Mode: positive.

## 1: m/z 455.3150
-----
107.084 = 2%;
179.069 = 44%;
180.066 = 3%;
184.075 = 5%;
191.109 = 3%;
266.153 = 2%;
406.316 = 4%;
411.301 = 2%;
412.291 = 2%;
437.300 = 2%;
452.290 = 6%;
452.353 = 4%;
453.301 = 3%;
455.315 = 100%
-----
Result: No annotation. Retention 7.0 min.

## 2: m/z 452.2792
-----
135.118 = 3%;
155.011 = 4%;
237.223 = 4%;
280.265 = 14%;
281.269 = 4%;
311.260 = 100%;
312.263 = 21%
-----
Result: LPE 16:1, C21H42NO7P, [M+H]+; lysophosphatidylethanolamine by its class-specific fragments. Retention 6.1 min.
Fragment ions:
  311.260 C19H35O3+
  280.265 C18H34NO+

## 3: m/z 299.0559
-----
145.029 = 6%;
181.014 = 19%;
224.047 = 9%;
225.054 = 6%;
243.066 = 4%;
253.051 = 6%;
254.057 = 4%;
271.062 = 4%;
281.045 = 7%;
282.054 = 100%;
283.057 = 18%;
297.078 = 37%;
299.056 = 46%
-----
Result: Likely formula C16H10O6 ([M+H]+, ion C16H11O6+). Retention 5.3 min.
Fragment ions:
  299.056 precursor
  282.054 C16H10O5+•
  281.045 C16H9O5+
  253.051 C15H9O4+
  243.066 C14H11O4+
  225.054 C14H9O3+
  181.014 C8H5O5+
  145.029 C9H5O2+
Structure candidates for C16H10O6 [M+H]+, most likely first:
  Irisone B, O=c1c(-c2ccccc2O)coc2cc3c(c(O)c12)OCO3 (0.36)
  not listed (0.64)

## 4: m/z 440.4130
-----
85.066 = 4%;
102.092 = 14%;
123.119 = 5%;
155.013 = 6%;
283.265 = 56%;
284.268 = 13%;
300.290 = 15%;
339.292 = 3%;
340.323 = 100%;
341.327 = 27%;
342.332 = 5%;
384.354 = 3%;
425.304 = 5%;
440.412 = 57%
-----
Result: Likely formula C27H53NO3 ([M+H]+, ion C27H54NO3+). Retention 7.4 min.
Fragment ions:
  440.412 precursor
  340.323 C21H42NO2+
  300.290 C18H38NO2+
  283.265 C18H35O2+
  102.092 C5H12NO+
Structure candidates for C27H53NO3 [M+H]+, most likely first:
  CCCCCCCCCCCCCCCC(=O)OCCN1C(C)(C)CC(O)CC1(C)C (in silico) (0.20)
  not listed (0.80)

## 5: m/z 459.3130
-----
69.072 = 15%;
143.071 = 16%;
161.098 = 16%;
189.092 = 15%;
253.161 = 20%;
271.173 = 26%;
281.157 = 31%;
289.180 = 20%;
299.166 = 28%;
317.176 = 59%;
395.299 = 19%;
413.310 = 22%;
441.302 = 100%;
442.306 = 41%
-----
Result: The ion is C28H43O5+. Retention 7.1 min.
Fragment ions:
  441.302 C28H41O4+
  317.176 C19H25O4+
  299.166 C19H23O3+
  289.180 C18H25O3+
  189.092 C12H13O2+
  143.071 C7H11O3+

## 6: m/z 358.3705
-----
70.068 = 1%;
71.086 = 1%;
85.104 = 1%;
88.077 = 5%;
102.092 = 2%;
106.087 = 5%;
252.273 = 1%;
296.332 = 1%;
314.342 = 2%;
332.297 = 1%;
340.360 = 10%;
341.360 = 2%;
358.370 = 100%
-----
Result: The ion is C22H48NO2+. Retention 7.4 min.
Fragment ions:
  358.370 precursor
  340.360 C22H46NO+
  314.342 C20H44NO+
  296.332 C20H42N+
  71.086 C5H11+

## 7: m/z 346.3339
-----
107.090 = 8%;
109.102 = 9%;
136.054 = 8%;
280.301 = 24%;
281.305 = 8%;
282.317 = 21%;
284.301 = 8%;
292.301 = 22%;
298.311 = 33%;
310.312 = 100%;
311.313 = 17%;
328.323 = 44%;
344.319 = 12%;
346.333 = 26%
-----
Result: Likely formula C20H43NO3 ([M+H]+, ion C20H44NO3+). Retention 6.7 min.
Fragment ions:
  346.333 precursor
  328.323 C20H42NO2+
  310.312 C20H40NO+
  298.311 C19H40NO+
  292.301 C20H38N+
  282.317 C19H40N+
  280.301 C19H38N+
  109.102 C8H13+

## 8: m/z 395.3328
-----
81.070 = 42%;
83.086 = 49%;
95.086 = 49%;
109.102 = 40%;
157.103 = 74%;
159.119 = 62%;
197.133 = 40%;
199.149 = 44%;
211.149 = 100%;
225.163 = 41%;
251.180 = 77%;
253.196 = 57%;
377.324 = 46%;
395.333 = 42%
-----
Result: The ion is C28H43O+. Retention 6.7 min.
Fragment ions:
  395.333 precursor
  253.196 C19H25+
  251.180 C19H23+
  225.163 C17H21+
  211.149 C16H19+
  199.149 C15H19+
  197.133 C15H17+
  109.102 C8H13+
  95.086 C7H11+
  83.086 C6H11+
  81.070 C6H9+
Structure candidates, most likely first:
  Cerevisterol, CC(C)C(C)C=CC(C)C1CCC2C3=CC(O)C4(O)CC(O)CCC4(C)C3CCC21C as [M+H-2H2O]+ (0.16)
  ergosta-5,7,22,24(28)-tetraen-3beta-ol, C=C(C=CC(C)C1CCC2C3=CC=C4CC(O)CCC4(C)C3CCC21C)C(C)C as [M+H]+ (0.14)
  2beta,3beta,12alpha-trihydroxyergosta-7,22-diene, CC(C)C(C)C=CC(C)C1CCC2C3=CCC4CC(O)C(O)CC4(C)C3CC(O)C21C as [M+H-2H2O]+ (0.06)
  not listed (0.64)

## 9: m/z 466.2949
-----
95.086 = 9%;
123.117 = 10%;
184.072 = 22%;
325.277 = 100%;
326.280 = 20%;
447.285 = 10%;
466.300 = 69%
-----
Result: Formula only (level 4): ion C22H45NO7P+; adduct uncertain. Retention 6.4 min.
Fragment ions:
  123.117 C9H15+
  95.086 C7H11+

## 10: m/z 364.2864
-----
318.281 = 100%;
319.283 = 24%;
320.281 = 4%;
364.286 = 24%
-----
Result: The ion is C22H38NO3+. Retention 5.9 min.
Fragment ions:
  364.286 precursor
  318.281 C21H36NO+

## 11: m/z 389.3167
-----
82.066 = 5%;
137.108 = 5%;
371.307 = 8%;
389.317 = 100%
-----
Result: The ion is C24H41N2O2+. Retention 5.7 min.
Fragment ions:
  389.317 precursor
  371.307 C24H39N2O+
  137.108 C8H13N2+
Structure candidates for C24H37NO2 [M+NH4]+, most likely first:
  Buxtamine, C=C1C(NC)CCC23CC24CCC2(C)C(C(C)=O)C(O)CC2(C)C4CCC13 (0.24)
  not listed (0.76)

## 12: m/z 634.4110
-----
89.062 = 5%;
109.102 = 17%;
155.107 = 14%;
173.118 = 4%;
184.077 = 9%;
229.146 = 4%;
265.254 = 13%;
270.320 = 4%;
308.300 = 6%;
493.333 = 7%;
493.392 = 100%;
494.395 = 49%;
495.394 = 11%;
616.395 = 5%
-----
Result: The ion is C32H61NO9P+. Likely class: Glycerophospholipids. Retention 7.7 min.
Fragment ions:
  493.392 C30H53O5+
  493.333 C25H50O7P+
  265.254 C18H33O+
  184.077 C12H10NO+
  173.118 C9H17O3+
  155.107 C9H15O2+
  109.102 C8H13+

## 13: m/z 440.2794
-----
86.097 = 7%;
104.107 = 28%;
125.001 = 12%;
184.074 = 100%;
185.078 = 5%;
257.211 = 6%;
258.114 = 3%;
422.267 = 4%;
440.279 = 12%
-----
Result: lysophosphatidylcholine; LPC 12:0; C20H42NO7P; [M+H]+. Retention 5.4 min.
Fragment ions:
  440.279 precursor
  257.211 C15H29O3+
  184.074 C5H15NO4P+
  104.107 C5H14NO+
  86.097 C5H12N+

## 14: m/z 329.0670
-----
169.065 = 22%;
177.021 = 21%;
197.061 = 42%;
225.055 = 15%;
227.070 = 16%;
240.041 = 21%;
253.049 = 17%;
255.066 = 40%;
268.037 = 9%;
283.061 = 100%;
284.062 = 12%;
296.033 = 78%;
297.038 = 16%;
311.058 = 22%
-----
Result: Likely formula C17H12O7 ([M+H]+, ion C17H13O7+). Retention 4.8 min.
Fragment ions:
  311.058 C17H11O6+
  283.061 C16H11O5+
  255.066 C15H11O4+
  253.049 C15H9O4+
  227.070 C14H11O3+
  225.055 C14H9O3+
  197.061 C13H9O2+
  169.065 C12H9O+

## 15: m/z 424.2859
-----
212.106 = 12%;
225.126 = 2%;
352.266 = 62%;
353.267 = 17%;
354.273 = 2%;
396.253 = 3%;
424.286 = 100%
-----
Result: Not annotated. Retention 6.3 min.

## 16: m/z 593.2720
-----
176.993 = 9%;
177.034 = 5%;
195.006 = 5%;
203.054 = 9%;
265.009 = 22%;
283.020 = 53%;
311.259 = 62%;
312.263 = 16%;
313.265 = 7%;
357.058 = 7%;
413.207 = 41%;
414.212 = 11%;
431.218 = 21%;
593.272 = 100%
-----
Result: Likely formula C25H47O12P ([M+Na]+, ion C25H47NaO12P+). Likely class: Glycerophospholipids. Retention 6.0 min.
Fragment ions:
  593.272 precursor
  431.218 C19H37NaO7P+
  413.207 C19H35NaO6P+
  311.259 C19H35O3+
  283.020 C6H13NaO9P+
  265.009 C6H11NaO8P+
  203.054 C6H12NaO6+
  176.993 C3H7NaO5P+

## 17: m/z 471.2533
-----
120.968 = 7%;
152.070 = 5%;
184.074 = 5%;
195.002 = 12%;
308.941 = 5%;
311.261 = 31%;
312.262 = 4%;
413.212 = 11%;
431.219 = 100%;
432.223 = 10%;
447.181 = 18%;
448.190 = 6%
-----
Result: Not annotated. Retention 6.2 min.

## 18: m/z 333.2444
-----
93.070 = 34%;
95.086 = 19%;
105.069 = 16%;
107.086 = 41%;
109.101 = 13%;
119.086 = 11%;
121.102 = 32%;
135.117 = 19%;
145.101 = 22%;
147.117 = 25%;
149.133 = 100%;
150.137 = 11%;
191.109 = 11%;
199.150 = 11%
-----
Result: Level 3: related to FA 18:4 ethyl ester, with +CO (+27.9949 Da). Ion C21H33O3+, neutral C21H32O3. The scaffold is a hypothesis. Retention 7.7 min.
Fragment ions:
  149.133 C11H17+
  147.117 C11H15+
  145.101 C11H13+
  135.117 C10H15+
  121.102 C9H13+
  119.086 C9H11+
  109.101 C8H13+
  107.086 C8H11+
  105.069 C8H9+
  95.086 C7H11+
  93.070 C7H9+

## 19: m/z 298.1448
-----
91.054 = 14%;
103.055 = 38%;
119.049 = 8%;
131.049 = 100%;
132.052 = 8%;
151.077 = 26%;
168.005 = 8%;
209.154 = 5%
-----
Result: The ion is C18H20NO3+. Retention 4.8 min.
Fragment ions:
  131.049 C9H7O+
  119.049 C8H7O+
  103.055 C8H7+
  91.054 C7H7+

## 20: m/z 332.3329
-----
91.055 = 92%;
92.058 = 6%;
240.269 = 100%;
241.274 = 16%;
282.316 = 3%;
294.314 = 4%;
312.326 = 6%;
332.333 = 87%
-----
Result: [M]+ of C23H42N: Benzyl-dimethyl-tetradecylammonium, CCCCCCCCCCCCCC[N+](C)(C)Cc1ccccc1, or an isomer much like it. Retention 7.2 min.
Fragment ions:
  332.333 precursor
  240.269 C16H34N+
  91.055 C7H7+
Structure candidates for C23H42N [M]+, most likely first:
  Benzyl-dimethyl-tetradecylammonium, CCCCCCCCCCCCCC[N+](C)(C)Cc1ccccc1 (0.96)
  not listed (0.04)

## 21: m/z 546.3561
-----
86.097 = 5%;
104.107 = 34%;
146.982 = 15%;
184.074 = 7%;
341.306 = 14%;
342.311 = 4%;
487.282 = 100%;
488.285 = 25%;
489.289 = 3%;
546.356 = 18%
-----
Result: [M+Na]+ of LPC 18:0, C26H54NO7P; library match, given at the level the spectrum supports. Branching and the place of the chain on the backbone are not determined. Compound class: lysophosphatidylcholine. Retention 7.2 min.
Fragment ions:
  487.282 C23H45NaO7P+
  341.306 C21H41O3+
  146.982 C2H5NaO4P+
  104.107 C5H14NO+
  86.097 C5H12N+

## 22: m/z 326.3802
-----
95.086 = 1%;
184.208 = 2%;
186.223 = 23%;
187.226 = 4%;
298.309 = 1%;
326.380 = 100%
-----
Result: [M]+ of C22H48N: Didecyl-dimethylammonium, CCCCCCCCCC[N+](C)(C)CCCCCCCCCC, or an isomer much like it. Likely class: Organonitrogen compounds. Retention 7.5 min.
Fragment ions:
  326.380 precursor
  186.223 C12H28N+
Structure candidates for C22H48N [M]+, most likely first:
  Didecyl-dimethylammonium, CCCCCCCCCC[N+](C)(C)CCCCCCCCCC (0.96)
  not listed (0.04)

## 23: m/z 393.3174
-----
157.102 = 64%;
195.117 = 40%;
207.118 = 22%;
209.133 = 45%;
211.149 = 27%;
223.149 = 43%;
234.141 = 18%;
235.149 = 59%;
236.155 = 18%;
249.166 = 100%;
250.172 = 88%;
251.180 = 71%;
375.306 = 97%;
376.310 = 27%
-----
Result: Ion formula probably C28H41O+. Retention 7.2 min.
Fragment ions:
  375.306 C28H39+
  251.180 C19H23+
  250.172 C19H22+•
  249.166 C19H21+
  235.149 C18H19+
  234.141 C18H18+•
  223.149 C17H19+
  211.149 C16H19+
  209.133 C16H17+
  207.118 C16H15+
  195.117 C15H15+
  157.102 C12H13+

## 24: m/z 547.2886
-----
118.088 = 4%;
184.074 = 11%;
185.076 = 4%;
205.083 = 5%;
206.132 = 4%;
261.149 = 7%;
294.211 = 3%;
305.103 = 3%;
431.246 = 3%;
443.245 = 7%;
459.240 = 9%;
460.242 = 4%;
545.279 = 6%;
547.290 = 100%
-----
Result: No annotation. Retention 5.4 min.

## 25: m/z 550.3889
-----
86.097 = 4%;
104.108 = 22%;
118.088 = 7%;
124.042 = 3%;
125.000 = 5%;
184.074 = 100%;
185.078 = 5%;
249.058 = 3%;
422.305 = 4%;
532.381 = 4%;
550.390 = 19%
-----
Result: lysophosphatidylcholine; LPC 20:1; C28H56NO7P; [M+H]+. Retention 7.4 min.
Fragment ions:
  550.390 precursor
  184.074 C5H15NO4P+
  125.000 C2H6O4P+
  118.088 C5H12NO2+
  104.108 C5H14NO+

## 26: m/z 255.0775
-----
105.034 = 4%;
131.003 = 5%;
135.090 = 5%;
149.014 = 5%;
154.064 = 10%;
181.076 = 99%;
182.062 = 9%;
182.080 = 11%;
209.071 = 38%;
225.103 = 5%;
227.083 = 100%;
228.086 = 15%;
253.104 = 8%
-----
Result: Likely formula C14H10N2O3 ([M+H]+, ion C14H11N2O3+). Retention 4.7 min.
Fragment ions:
  227.083 C13H11N2O2+
  209.071 C13H9N2O+
  181.076 C12H9N2+
  105.034 C7H5O+
Structure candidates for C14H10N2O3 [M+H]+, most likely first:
  9H-Pyrido(3,4-b)indole-3-carboxylic acid, 1-acetyl-, CC(=O)c1nc(C(=O)O)cc2c1[nH]c1ccccc12 (0.15)
  O=C(O)c1cc2c([nH]c3ccccc32)c(C=CO)n1 (in silico) (0.10)
  not listed (0.75)

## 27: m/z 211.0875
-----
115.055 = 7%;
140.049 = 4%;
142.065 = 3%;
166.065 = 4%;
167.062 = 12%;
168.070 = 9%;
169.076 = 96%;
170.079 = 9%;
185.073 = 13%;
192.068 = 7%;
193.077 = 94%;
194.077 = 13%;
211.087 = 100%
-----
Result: [M+H]+ of 1-acetyl beta carboline (C13H10N2O); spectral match. CC(=O)c1nccc2c1[nH]c1ccccc12 Regioisomers cannot be ruled out by MS2. (Alkaloids and derivatives > Harmala alkaloids). Retention 4.9 min.
Fragment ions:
  211.087 precursor
  193.077 C13H9N2+
  169.076 C11H9N2+
  166.065 C12H8N+

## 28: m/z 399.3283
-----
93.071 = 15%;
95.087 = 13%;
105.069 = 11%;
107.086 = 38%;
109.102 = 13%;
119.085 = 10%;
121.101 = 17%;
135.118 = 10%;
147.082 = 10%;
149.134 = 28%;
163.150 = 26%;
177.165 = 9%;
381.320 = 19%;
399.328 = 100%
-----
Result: The ion is C27H43O2+. Retention 7.1 min.
Fragment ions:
  399.328 precursor
  177.165 C13H21+
  149.134 C11H17+
  135.118 C10H15+
  121.101 C9H13+
  109.102 C8H13+
  107.086 C8H11+
  105.069 C8H9+
  95.087 C7H11+
  93.071 C7H9+
Structure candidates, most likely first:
  Calcitriol, C=C1C(=CC=C2CCCC3(C)C2CCC3C(C)CCCC(C)(C)O)CC(O)CC1O as [M+H-H2O]+ (0.11)
  CC(C)C(C)C=CC(C)C1CCC2C(=CC=C3CC(O)CCC3=O)CCCC21C as [M+H]+ (0.07)
  CC1=C(C=CC2=CCCC3(C)C2CCC3C(C)CCCC(C)C)CC(O)CC1=O as [M+H]+ (0.06)
  C=C1CCC(O)C(O)C1=CC=C1CCCC2(C)C1CCC2C(C)CCCC(C)(C)O as [M+H-H2O]+ (0.05)
  not listed (0.71)

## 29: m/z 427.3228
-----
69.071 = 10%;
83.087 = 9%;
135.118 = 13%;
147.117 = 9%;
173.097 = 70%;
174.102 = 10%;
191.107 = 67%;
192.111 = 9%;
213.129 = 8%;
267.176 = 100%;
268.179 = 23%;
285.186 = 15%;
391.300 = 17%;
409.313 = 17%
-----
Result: The ion is C28H43O3+. Likely class: Steroids and steroid derivatives. Retention 7.8 min.
Fragment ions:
  409.313 C28H41O2+
  391.300 C28H39O+
  285.186 C19H25O2+
  267.176 C19H23O+
  213.129 C15H17O+
  191.107 C12H15O2+
  173.097 C12H13O+
  147.117 C11H15+
  135.118 C10H15+
  83.087 C6H11+
  69.071 C5H9+

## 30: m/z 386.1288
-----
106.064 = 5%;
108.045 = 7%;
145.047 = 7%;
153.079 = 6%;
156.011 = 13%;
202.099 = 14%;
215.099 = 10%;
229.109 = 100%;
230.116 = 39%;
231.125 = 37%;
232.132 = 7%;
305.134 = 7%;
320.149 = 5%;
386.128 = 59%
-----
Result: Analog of Sulfapyrazole (Cc1cc(NS(=O)(=O)c2ccc(N)cc2)n(-c2ccccc2)n1); mass difference +57.0215, +C2H3NO. Formula C18H19N5O3S, [M+H]+. The link is tentative. Retention 5.5 min.
Fragment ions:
  386.128 precursor
  231.125 C12H15N4O+
  230.116 C12H14N4O+•
  229.109 C12H13N4O+
  156.011 C4H4N4OS+•
  108.045 C6H6NO+

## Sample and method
Source given for the study: food metagenome
Instrument: maXis
Study design: Untargeted LC-MS/MS metabolomics of simple and complex foods extracted in ethanol, part of a global food survey (plate 1). Samples were run at different dilutions alongside solvent blanks and standard mixes.
Preparation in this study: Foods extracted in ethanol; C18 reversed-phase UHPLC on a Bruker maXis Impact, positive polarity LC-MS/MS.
Dose: 1x dilution
Material: food
Method: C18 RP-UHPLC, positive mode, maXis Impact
Extract: ethanol
Data set: FOOD Project - Plate 1
Accession: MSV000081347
